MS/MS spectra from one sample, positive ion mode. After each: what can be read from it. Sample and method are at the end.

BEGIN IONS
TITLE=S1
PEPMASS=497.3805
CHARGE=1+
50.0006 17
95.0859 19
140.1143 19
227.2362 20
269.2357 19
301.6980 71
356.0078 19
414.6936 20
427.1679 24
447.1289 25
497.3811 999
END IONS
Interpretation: Not annotated. Elutes at 808 s.

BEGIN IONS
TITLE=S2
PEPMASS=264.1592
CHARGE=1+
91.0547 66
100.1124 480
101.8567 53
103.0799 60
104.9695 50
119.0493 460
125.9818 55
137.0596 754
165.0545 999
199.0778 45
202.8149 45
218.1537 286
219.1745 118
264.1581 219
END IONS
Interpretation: Ion C15H22NO3+, likely [M+H]+ of C15H21NO3; structure open. Class: Carboxylic acids and derivatives. Elutes at 814 s.
Chance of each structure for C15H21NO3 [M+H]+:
- 2-(cyclohexylamino)-2-(4-hydroxyphenyl)propanoic acid, CC(NC1CCCCC1)(C(=O)O)c1ccc(O)cc1, p=0.21
- not listed, p=0.79
Peaks:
- 264.1581: C15H22NO3+ precursor
- 218.1537: C14H20NO+ (CH2O2 lost)
- 165.0545: C9H9O3+ (C6H13N lost)
- 137.0596: C8H9O2+
- 119.0493: C8H7O+
- 100.1124: C6H14N+
- 91.0547: C7H7+

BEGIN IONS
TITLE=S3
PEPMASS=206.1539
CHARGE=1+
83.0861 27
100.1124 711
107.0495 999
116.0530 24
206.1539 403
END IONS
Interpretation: Ion C13H20NO+, likely [M+H]+ of C13H19NO; structure open. Class: Phenols. Elutes at 815 s.
Chance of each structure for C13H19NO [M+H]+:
- 2-[(cyclohexylamino)methyl]phenol, Oc1ccccc1CNC1CCCCC1, p=0.46
- not listed, p=0.54
Peaks:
- 206.1539: C13H20NO+ precursor
- 107.0495: C7H7O+ (C6H13N lost)
- 100.1124: C6H14N+

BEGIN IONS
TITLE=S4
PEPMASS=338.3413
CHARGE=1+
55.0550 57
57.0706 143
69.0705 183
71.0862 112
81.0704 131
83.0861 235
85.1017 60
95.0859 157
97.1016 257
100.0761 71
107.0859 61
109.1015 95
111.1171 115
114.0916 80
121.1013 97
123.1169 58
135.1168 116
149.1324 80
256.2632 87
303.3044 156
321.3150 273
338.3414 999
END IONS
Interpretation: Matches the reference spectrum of FA 22:1 amide: C22H43NO, ion [M+H]+. Class: fatty acid amide. Elutes at 816 s.
Peaks:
- 338.3414: C22H44NO+ precursor
- 321.3150: C22H41O+ (NH3 lost)
- 303.3044: C22H39+ (H2O + NH3 lost)
- 149.1324: C11H17+
- 135.1168: C10H15+
- 123.1169: C9H15+
- 121.1013: C9H13+
- 114.0916: C6H12NO+
- 111.1171: C8H15+
- 109.1015: C8H13+
- 107.0859: C8H11+
- 100.0761: C5H10NO+
- 97.1016: C7H13+
- 95.0859: C7H11+
- 85.1017: C6H13+
- 83.0861: C6H11+
- 81.0704: C6H9+
- 71.0862: C5H11+
- 69.0705: C5H9+
- 57.0706: C4H9+
- 55.0550: C4H7+

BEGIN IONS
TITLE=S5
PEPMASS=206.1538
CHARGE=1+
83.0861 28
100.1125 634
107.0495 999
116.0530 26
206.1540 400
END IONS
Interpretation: Ion C13H20NO+, likely [M+H]+ of C13H19NO; structure open. Class: Phenols. Elutes at 820 s.
Chance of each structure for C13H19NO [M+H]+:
- 2-[(cyclohexylamino)methyl]phenol, Oc1ccccc1CNC1CCCCC1, p=0.46
- not listed, p=0.54
Peaks:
- 206.1540: C13H20NO+ precursor
- 107.0495: C7H7O+ (C6H13N lost)
- 100.1125: C6H14N+

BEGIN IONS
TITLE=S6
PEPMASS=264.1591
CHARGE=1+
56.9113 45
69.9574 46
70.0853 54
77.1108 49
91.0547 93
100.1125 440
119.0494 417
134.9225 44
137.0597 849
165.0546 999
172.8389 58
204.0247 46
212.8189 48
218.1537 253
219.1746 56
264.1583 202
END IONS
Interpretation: Ion C15H22NO3+, likely [M+H]+ of C15H21NO3; structure open. Class: Carboxylic acids and derivatives. Elutes at 822 s.
Chance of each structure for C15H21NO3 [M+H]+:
- 2-(cyclohexylamino)-2-(4-hydroxyphenyl)propanoic acid, CC(NC1CCCCC1)(C(=O)O)c1ccc(O)cc1, p=0.21
- not listed, p=0.79
Peaks:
- 264.1583: C15H22NO3+ precursor
- 218.1537: C14H20NO+ (CH2O2 lost)
- 165.0546: C9H9O3+ (C6H13N lost)
- 137.0597: C8H9O2+
- 119.0494: C8H7O+
- 100.1125: C6H14N+
- 91.0547: C7H7+

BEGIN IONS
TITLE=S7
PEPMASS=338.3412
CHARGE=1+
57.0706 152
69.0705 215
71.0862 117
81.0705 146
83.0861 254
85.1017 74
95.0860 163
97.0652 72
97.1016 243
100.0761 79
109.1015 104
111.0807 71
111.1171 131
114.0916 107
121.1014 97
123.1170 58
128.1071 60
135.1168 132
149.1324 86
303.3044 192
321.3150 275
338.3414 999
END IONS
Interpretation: Ion formula C22H44NO+; adduct and structure open. Class: Fatty Acyls. Elutes at 822 s.
Peaks:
- 338.3414: C22H44NO+ precursor
- 321.3150: C22H41O+ (NH3 lost)
- 303.3044: C22H39+ (H2O + NH3 lost)
- 149.1324: C11H17+
- 135.1168: C10H15+
- 128.1071: C7H14NO+
- 123.1170: C9H15+
- 121.1014: C9H13+
- 114.0916: C6H12NO+
- 111.1171: C8H15+
- 111.0807: C7H11O+
- 109.1015: C8H13+
- 100.0761: C5H10NO+
- 97.1016: C7H13+
- 97.0652: C6H9O+
- 95.0860: C7H11+
- 85.1017: C6H13+
- 83.0861: C6H11+
- 81.0705: C6H9+
- 71.0862: C5H11+
- 69.0705: C5H9+
- 57.0706: C4H9+

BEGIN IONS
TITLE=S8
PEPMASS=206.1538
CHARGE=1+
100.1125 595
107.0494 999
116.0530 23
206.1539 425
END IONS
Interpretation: Ion C13H20NO+, likely [M+H]+ of C13H19NO; structure open. Class: Phenols. Elutes at 827 s.
Chance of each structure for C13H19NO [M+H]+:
- 2-[(cyclohexylamino)methyl]phenol, Oc1ccccc1CNC1CCCCC1, p=0.46
- not listed, p=0.54
Peaks:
- 206.1539: C13H20NO+ precursor
- 107.0494: C7H7O+ (C6H13N lost)
- 100.1125: C6H14N+

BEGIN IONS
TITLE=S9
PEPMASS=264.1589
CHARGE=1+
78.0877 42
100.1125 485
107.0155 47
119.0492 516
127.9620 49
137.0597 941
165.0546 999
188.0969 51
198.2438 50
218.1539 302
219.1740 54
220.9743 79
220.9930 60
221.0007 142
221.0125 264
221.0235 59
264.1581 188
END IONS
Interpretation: Ion C15H22NO3+, likely [M+H]+ of C15H21NO3; structure open. Class: Carboxylic acids and derivatives. Elutes at 829 s.
Chance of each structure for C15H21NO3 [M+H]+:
- 2-(cyclohexylamino)-2-(4-hydroxyphenyl)propanoic acid, CC(NC1CCCCC1)(C(=O)O)c1ccc(O)cc1, p=0.21
- not listed, p=0.79
Peaks:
- 264.1581: C15H22NO3+ precursor
- 218.1539: C14H20NO+ (CH2O2 lost)
- 165.0546: C9H9O3+ (C6H13N lost)
- 137.0597: C8H9O2+
- 119.0492: C8H7O+
- 100.1125: C6H14N+

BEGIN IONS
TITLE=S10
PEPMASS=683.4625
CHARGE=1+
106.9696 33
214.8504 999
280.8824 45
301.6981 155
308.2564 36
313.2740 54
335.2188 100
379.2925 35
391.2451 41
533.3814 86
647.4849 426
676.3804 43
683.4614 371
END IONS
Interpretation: No confident match or formula. Elutes at 832 s.

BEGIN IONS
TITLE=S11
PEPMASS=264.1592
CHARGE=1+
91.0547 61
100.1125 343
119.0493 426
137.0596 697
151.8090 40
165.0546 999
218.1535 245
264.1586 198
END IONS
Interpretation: Ion C15H22NO3+, likely [M+H]+ of C15H21NO3; structure open. Class: Carboxylic acids and derivatives. Elutes at 836 s.
Chance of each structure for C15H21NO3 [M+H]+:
- 2-(cyclohexylamino)-2-(4-hydroxyphenyl)propanoic acid, CC(NC1CCCCC1)(C(=O)O)c1ccc(O)cc1, p=0.21
- not listed, p=0.79
Peaks:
- 264.1586: C15H22NO3+ precursor
- 218.1535: C14H20NO+ (CH2O2 lost)
- 165.0546: C9H9O3+ (C6H13N lost)
- 137.0596: C8H9O2+
- 119.0493: C8H7O+
- 100.1125: C6H14N+
- 91.0547: C7H7+

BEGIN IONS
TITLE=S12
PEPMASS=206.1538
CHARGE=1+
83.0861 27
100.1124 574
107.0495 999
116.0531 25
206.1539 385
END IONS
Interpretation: Ion formula C13H20NO+; adduct and structure open. Class: Phenols. Elutes at 839 s.
Peaks:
- 206.1539: C13H20NO+ precursor
- 107.0495: C7H7O+ (C6H13N lost)
- 100.1124: C6H14N+

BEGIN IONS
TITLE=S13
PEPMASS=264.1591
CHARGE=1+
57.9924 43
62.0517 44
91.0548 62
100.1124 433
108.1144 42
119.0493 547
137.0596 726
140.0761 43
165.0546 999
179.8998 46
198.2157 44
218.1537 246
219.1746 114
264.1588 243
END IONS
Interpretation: Ion C15H22NO3+, likely [M+H]+ of C15H21NO3; structure open. Class: Carboxylic acids and derivatives. Elutes at 842 s.
Chance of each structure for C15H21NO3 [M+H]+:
- 2-(cyclohexylamino)-2-(4-hydroxyphenyl)propanoic acid, CC(NC1CCCCC1)(C(=O)O)c1ccc(O)cc1, p=0.21
- not listed, p=0.79
Peaks:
- 264.1588: C15H22NO3+ precursor
- 218.1537: C14H20NO+ (CH2O2 lost)
- 165.0546: C9H9O3+ (C6H13N lost)
- 137.0596: C8H9O2+
- 119.0493: C8H7O+
- 100.1124: C6H14N+
- 91.0548: C7H7+
- 57.9924: CNO2+

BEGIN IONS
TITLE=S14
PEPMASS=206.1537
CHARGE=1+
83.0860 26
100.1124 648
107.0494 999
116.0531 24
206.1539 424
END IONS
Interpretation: Ion C13H20NO+, likely [M+H]+ of C13H19NO; structure open. Class: Phenols. Elutes at 845 s.
Chance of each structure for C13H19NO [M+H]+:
- 2-[(cyclohexylamino)methyl]phenol, Oc1ccccc1CNC1CCCCC1, p=0.46
- not listed, p=0.54
Peaks:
- 206.1539: C13H20NO+ precursor
- 107.0494: C7H7O+ (C6H13N lost)
- 100.1124: C6H14N+

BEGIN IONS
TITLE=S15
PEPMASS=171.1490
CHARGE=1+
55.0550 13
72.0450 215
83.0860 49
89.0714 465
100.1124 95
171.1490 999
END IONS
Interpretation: Ion C9H19N2O+, likely [M+H]+ of C9H18N2O; structure open. Elutes at 849 s.
Peaks:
- 171.1490: C9H19N2O+ precursor
- 100.1124: C6H14N+ (C3H5NO lost)
- 89.0714: C3H9N2O+ (C6H10 lost)
- 83.0860: C6H11+ (C3H8N2O lost)
- 72.0450: C3H6NO+ (C6H13N lost)

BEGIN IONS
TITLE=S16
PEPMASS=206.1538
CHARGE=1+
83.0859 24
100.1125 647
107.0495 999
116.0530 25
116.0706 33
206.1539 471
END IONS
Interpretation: Ion C13H20NO+, likely [M+H]+ of C13H19NO; structure open. Class: Phenols. Elutes at 850 s.
Chance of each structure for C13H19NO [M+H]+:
- 2-[(cyclohexylamino)methyl]phenol, Oc1ccccc1CNC1CCCCC1, p=0.46
- not listed, p=0.54
Peaks:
- 206.1539: C13H20NO+ precursor
- 107.0495: C7H7O+ (C6H13N lost)
- 100.1125: C6H14N+

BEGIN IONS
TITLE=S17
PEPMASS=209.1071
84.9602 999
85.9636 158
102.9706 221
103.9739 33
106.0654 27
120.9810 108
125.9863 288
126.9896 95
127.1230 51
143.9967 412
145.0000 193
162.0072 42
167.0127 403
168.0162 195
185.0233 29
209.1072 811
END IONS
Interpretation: No confident match or formula. Elutes at 852 s.

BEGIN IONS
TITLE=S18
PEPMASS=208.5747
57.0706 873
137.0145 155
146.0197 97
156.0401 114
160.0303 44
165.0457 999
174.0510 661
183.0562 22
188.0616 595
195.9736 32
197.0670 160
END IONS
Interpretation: Unknown. Elutes at 858 s.

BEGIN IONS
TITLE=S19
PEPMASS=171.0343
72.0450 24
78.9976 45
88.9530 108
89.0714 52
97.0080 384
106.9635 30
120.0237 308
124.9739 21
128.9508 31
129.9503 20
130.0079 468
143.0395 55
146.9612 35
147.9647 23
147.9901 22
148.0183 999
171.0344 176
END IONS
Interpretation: Not annotated. Elutes at 863 s.

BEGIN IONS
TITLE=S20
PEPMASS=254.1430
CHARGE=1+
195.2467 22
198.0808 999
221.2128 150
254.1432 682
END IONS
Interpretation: [M+H]+ of C11H19N5S: Irgarol, CSc1nc(NC2CC2)nc(NC(C)(C)C)n1. Elutes at 866 s.
Chance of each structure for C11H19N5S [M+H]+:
- Irgarol, CSc1nc(NC2CC2)nc(NC(C)(C)C)n1, p=0.91
- not listed, p=0.09
Peaks:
- 254.1432: C11H20N5S+ precursor
- 198.0808: C7H12N5S+ (piece *Nc1nc(NC2CC2)nc(SC)n1)

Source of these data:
Organism listed for the study: Synechococcus and Environmental
Instrument: Q-Exactive HF
Preparation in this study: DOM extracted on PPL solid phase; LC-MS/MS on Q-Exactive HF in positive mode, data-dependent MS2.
Method: Q-Exactive HF, positive mode, MS2
Data set: InterLab DOM Comparison Lab 8 - Raw and mzML files
